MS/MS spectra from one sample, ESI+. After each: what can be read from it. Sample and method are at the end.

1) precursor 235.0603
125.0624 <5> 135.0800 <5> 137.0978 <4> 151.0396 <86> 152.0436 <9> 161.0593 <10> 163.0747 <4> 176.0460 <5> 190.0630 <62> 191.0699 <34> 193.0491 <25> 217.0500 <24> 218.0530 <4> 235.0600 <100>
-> Likely formula C12H10O5 ([M+H]+, ion C12H11O5+). Confidence 0.99. Elutes at 172 s.
Structure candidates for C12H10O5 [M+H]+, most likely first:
- Cc1cc(O)cc2oc(CC(=O)O)cc(=O)c12 (in silico) 0.09
- 2-(5-hydroxy-7-methyl-2-oxochromen-4-yl)acetic acid, Cc1cc(O)c2c(CC(=O)O)cc(=O)oc2c1 0.05
- COc1ccc2c(CC(=O)O)cc(=O)oc2c1 0.03
- none of these 0.83
Peaks:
- 135.0800: C9H11O+ (loss of C3O4)
- 151.0396: C8H7O3+ (loss of C4H4O2)
- 161.0593: C10H9O2+ (loss of C2H2O3)
- 163.0747: C10H11O2+ (loss of C2O3)
- 190.0630: C11H10O3+•
- 191.0699: C11H11O3+ (loss of CO2)
- 193.0491: C10H9O4+ (loss of C2H2O)
- 217.0500: C12H9O4+ (loss of H2O)
- 235.0600: C12H11O5+ (precursor)

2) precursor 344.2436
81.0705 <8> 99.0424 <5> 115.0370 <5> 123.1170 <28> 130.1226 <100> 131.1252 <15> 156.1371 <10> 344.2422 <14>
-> Likely formula C18H33NO5 ([M+H]+, ion C18H34NO5+). Confidence 0.91. Elutes at 174 s.
Peaks:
- 81.0705: C6H9+
- 123.1170: C9H15+
- 130.1226: C7H16NO+
- 344.2422: C18H34NO5+ (precursor)

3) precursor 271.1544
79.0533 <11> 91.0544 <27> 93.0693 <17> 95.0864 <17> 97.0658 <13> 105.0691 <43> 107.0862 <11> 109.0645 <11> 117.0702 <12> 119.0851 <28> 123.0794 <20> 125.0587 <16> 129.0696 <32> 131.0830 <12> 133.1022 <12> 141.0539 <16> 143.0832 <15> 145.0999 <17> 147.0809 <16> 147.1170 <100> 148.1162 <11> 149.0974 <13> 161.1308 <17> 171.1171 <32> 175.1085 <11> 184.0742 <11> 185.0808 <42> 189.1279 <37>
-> Ion formula C14H23O5+; adduct and structure open. Confidence 0.97. Elutes at 197 s.
Structure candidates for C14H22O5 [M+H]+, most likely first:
- COC(=O)CC1C2C3OC3C1C(C)(CO)C2(C)CO 0.15
- none of these 0.85
Peaks:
- 79.0533: C6H7+
- 91.0544: C7H7+
- 93.0693: C7H9+
- 95.0864: C7H11+
- 105.0691: C8H9+
- 107.0862: C8H11+
- 109.0645: C7H9O+
- 117.0702: C9H9+
- 119.0851: C9H11+
- 125.0587: C7H9O2+
- 129.0696: C10H9+
- 141.0539: C7H9O3+
- 147.0809: C10H11O+
- 147.1170: C11H15+
- 171.1171: C13H15+
- 185.0808: C9H13O4+ (loss of C5H10O)
- 189.1279: C13H17O+ (loss of CH6O4)

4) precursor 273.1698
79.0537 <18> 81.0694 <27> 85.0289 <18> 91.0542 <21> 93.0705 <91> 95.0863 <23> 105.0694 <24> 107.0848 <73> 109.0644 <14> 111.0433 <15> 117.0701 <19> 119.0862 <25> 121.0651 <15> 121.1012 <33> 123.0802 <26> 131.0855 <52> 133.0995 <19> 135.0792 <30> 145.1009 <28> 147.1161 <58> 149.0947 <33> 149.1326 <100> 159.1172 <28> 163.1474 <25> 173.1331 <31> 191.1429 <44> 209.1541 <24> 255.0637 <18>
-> Likely formula C14H24O5 ([M+H]+, ion C14H25O5+). Confidence 0.97. Elutes at 203 s.
Peaks:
- 79.0537: C6H7+
- 81.0694: C6H9+
- 85.0289: C4H5O2+
- 91.0542: C7H7+
- 93.0705: C7H9+
- 95.0863: C7H11+
- 105.0694: C8H9+
- 107.0848: C8H11+
- 109.0644: C7H9O+
- 111.0433: C6H7O2+
- 117.0701: C9H9+
- 119.0862: C9H11+
- 121.0651: C8H9O+
- 121.1012: C9H13+
- 131.0855: C10H11+
- 145.1009: C11H13+
- 147.1161: C11H15+
- 149.1326: C11H17+
- 159.1172: C12H15+
- 163.1474: C12H19+
- 173.1331: C13H17+
- 191.1429: C13H19O+ (loss of CH6O4)
- 209.1541: C13H21O2+ (loss of CH2O2 + H2O)

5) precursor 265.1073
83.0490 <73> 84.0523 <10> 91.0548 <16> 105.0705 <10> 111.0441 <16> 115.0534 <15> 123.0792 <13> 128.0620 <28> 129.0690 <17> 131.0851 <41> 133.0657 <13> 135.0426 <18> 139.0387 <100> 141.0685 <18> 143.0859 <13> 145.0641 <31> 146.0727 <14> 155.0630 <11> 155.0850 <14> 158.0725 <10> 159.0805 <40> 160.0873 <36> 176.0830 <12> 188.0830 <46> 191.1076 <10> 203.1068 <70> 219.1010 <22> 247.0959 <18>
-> Likely formula C14H16O5 ([M+H]+, ion C14H17O5+). Confidence 0.95. Elutes at 218 s.
Structure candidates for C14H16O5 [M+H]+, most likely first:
- Infectopyrone, COc1cc(C(C)=CC(C)=CC(=O)O)oc(=O)c1C 0.19
- none of these 0.81
Peaks:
- 83.0490: C5H7O+
- 91.0548: C7H7+
- 105.0705: C8H9+
- 111.0441: C6H7O2+
- 115.0534: C9H7+
- 128.0620: C10H8+•
- 129.0690: C10H9+
- 131.0851: C10H11+
- 133.0657: C9H9O+
- 139.0387: C7H7O3+
- 143.0859: C11H11+
- 145.0641: C10H9O+
- 146.0727: C10H10O+•
- 155.0850: C12H11+
- 158.0725: C11H10O+•
- 159.0805: C11H11O+
- 160.0873: C11H12O+•
- 176.0830: C11H12O2+•
- 188.0830: C12H12O2+•
- 203.1068: C13H15O2+ (loss of CH2O3)
- 219.1010: C13H15O3+ (loss of CH2O2)
- 247.0959: C14H15O4+ (loss of H2O)

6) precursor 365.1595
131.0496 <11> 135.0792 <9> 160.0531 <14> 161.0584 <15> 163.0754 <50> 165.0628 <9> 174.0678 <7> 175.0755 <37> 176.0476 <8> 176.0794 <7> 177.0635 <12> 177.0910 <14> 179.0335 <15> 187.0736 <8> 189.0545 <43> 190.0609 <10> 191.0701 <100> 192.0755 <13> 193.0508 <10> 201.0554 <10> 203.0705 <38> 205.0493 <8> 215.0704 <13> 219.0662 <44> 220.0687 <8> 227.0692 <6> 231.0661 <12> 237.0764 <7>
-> Likely formula C19H24O7 ([M+H]+, ion C19H25O7+). Class: Macrolides and analogues. Confidence 0.97. Elutes at 221 s.
Structure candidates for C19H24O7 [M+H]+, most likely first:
- COc1cc(O)c2c(c1)CCCC(O)C(O)C(=O)C=CCC(C)OC2=O 0.30
- none of these 0.70
Peaks:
- 131.0496: C9H7O+
- 163.0754: C10H11O2+
- 175.0755: C11H11O2+
- 177.0910: C11H13O2+
- 179.0335: C9H7O4+
- 189.0545: C11H9O3+
- 191.0701: C11H11O3+
- 201.0554: C12H9O3+
- 203.0705: C12H11O3+
- 205.0493: C11H9O4+
- 215.0704: C13H11O3+
- 237.0764: C12H13O5+

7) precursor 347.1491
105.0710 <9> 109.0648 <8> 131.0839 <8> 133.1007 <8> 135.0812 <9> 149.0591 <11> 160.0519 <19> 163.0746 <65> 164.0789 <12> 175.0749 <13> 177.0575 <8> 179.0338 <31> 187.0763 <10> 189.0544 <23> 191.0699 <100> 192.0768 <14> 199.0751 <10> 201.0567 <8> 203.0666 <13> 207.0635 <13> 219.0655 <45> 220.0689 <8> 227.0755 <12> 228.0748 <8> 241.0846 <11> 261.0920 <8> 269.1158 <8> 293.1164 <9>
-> Likely formula C19H22O6 ([M+H]+, ion C19H23O6+). Confidence 0.95. Elutes at 222 s.
Structure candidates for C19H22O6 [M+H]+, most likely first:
- COc1cc(O)c2c(c1)C=CCC(O)CC(=O)C=CC(C)COC2=O 0.10
- COc1cc(O)c2c(c1)C=CCCC(O)C(=O)C=CCC(C)OC2=O 0.07
- COc1cc(O)c2c(c1)C=CCC1OC1C(=O)CCCC(C)OC2=O 0.04
- none of these 0.79
Peaks:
- 109.0648: C7H9O+
- 133.1007: C10H13+
- 135.0812: C9H11O+
- 149.0591: C9H9O2+
- 160.0519: C10H8O2+•
- 163.0746: C10H11O2+
- 175.0749: C11H11O2+
- 179.0338: C9H7O4+
- 189.0544: C11H9O3+
- 191.0699: C11H11O3+
- 199.0751: C13H11O2+
- 219.0655: C12H11O4+
- 293.1164: C19H17O3+ (loss of 3 H2O)

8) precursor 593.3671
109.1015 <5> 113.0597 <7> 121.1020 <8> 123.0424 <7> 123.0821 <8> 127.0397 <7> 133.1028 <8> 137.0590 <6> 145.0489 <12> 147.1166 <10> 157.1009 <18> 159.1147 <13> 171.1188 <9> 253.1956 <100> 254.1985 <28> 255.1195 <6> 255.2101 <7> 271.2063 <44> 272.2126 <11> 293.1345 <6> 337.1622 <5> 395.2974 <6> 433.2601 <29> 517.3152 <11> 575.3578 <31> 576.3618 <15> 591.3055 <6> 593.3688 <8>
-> Likely formula C33H52O9 ([M+H]+, ion C33H53O9+). Class: Steroids and steroid derivatives. Confidence 0.97. Elutes at 229 s.
Peaks:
- 109.1015: C8H13+
- 113.0597: C6H9O2+
- 121.1020: C9H13+
- 127.0397: C6H7O3+
- 145.0489: C6H9O4+
- 147.1166: C11H15+
- 157.1009: C12H13+
- 253.1956: C19H25+
- 255.2101: C19H27+
- 271.2063: C19H27O+
- 517.3152: C30H45O7+ (loss of C3H8O2)
- 575.3578: C33H51O8+ (loss of H2O)
- 593.3688: C33H53O9+ (precursor)

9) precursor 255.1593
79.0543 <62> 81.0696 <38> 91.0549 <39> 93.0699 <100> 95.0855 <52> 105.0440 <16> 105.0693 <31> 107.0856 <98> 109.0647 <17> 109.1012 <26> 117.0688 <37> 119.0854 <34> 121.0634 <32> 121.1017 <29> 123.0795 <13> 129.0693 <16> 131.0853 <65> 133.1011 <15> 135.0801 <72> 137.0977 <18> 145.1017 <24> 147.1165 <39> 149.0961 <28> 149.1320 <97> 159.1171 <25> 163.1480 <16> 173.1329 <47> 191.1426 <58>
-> Ion formula C14H23O4+; adduct and structure open. Confidence 1.00. Elutes at 232 s.
Peaks:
- 79.0543: C6H7+
- 81.0696: C6H9+
- 91.0549: C7H7+
- 93.0699: C7H9+
- 95.0855: C7H11+
- 105.0693: C8H9+
- 107.0856: C8H11+
- 109.0647: C7H9O+
- 109.1012: C8H13+
- 119.0854: C9H11+
- 121.1017: C9H13+
- 129.0693: C10H9+
- 131.0853: C10H11+
- 133.1011: C10H13+
- 135.0801: C9H11O+
- 145.1017: C11H13+
- 147.1165: C11H15+
- 149.0961: C10H13O+
- 149.1320: C11H17+
- 159.1171: C12H15+ (loss of C2H8O4)
- 163.1480: C12H19+ (loss of C2H4O4)
- 173.1329: C13H17+ (loss of CH6O4)
- 191.1426: C13H19O+ (loss of CH2O2 + H2O)

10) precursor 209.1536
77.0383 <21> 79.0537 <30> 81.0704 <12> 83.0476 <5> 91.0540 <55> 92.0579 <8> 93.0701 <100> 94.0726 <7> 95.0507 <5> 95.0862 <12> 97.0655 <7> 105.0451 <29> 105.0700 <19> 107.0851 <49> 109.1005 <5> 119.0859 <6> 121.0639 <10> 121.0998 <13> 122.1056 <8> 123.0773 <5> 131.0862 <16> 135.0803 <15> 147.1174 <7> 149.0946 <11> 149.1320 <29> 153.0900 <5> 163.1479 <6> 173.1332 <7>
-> Ion formula C13H21O2+; adduct and structure open. Confidence 1.00. Elutes at 232 s.
Peaks:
- 77.0383: C6H5+
- 79.0537: C6H7+
- 81.0704: C6H9+
- 91.0540: C7H7+
- 93.0701: C7H9+
- 95.0862: C7H11+
- 97.0655: C6H9O+
- 105.0700: C8H9+
- 107.0851: C8H11+
- 109.1005: C8H13+
- 119.0859: C9H11+ (loss of C4H10O2)
- 121.0639: C8H9O+ (loss of C5H12O)
- 131.0862: C10H11+ (loss of C3H10O2)
- 135.0803: C9H11O+ (loss of C4H10O)
- 147.1174: C11H15+ (loss of C2H6O2)
- 149.1320: C11H17+ (loss of C2H4O2)
- 153.0900: C9H13O2+ (loss of C4H8)
- 163.1479: C12H19+ (loss of CH2O2)
- 173.1332: C13H17+ (loss of 2 H2O)

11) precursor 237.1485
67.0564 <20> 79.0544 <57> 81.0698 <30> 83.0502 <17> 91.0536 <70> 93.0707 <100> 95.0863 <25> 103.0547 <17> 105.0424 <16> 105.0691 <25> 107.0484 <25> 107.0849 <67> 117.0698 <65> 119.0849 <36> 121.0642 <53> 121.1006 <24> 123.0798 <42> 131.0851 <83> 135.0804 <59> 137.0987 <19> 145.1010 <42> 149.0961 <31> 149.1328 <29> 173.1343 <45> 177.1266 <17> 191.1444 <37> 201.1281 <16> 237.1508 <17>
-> Ion formula C14H21O3+; adduct and structure open. Confidence 1.00. Elutes at 232 s.
Peaks:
- 79.0544: C6H7+
- 81.0698: C6H9+
- 91.0536: C7H7+
- 93.0707: C7H9+
- 95.0863: C7H11+
- 103.0547: C8H7+
- 105.0691: C8H9+
- 107.0484: C7H7O+
- 107.0849: C8H11+
- 117.0698: C9H9+
- 119.0849: C9H11+
- 121.0642: C8H9O+
- 121.1006: C9H13+
- 131.0851: C10H11+
- 135.0804: C9H11O+
- 145.1010: C11H13+ (loss of C3H8O3)
- 149.0961: C10H13O+ (loss of C4H8O2)
- 149.1328: C11H17+ (loss of C3H4O3)
- 177.1266: C12H17O+ (loss of C2H4O2)
- 201.1281: C14H17O+ (loss of 2 H2O)
- 237.1508: C14H21O3+ (precursor)

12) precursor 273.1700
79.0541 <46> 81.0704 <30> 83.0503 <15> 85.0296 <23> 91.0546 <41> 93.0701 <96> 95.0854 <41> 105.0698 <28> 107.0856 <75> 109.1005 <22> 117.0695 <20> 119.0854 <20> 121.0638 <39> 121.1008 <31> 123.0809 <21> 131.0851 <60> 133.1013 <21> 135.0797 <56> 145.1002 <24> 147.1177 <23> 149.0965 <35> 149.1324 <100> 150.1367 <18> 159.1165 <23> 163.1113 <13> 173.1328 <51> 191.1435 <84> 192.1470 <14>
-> Likely formula C14H24O5 ([M+H]+, ion C14H25O5+). Confidence 0.97. Elutes at 233 s.
Peaks:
- 79.0541: C6H7+
- 81.0704: C6H9+
- 91.0546: C7H7+
- 93.0701: C7H9+
- 95.0854: C7H11+
- 105.0698: C8H9+
- 107.0856: C8H11+
- 109.1005: C8H13+
- 117.0695: C9H9+
- 119.0854: C9H11+
- 121.0638: C8H9O+
- 121.1008: C9H13+
- 131.0851: C10H11+
- 133.1013: C10H13+
- 135.0797: C9H11O+
- 145.1002: C11H13+
- 147.1177: C11H15+
- 149.0965: C10H13O+
- 149.1324: C11H17+
- 159.1165: C12H15+
- 163.1113: C11H15O+
- 173.1328: C13H17+
- 191.1435: C13H19O+ (loss of CH6O4)

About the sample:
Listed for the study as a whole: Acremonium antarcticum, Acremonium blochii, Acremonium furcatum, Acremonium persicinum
Instrument: impact HD
Preparation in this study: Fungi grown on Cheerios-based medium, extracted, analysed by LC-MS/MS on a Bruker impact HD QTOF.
Method: LC-MS/MS, Bruker impact HD
Medium: Cheerios-based medium
Title: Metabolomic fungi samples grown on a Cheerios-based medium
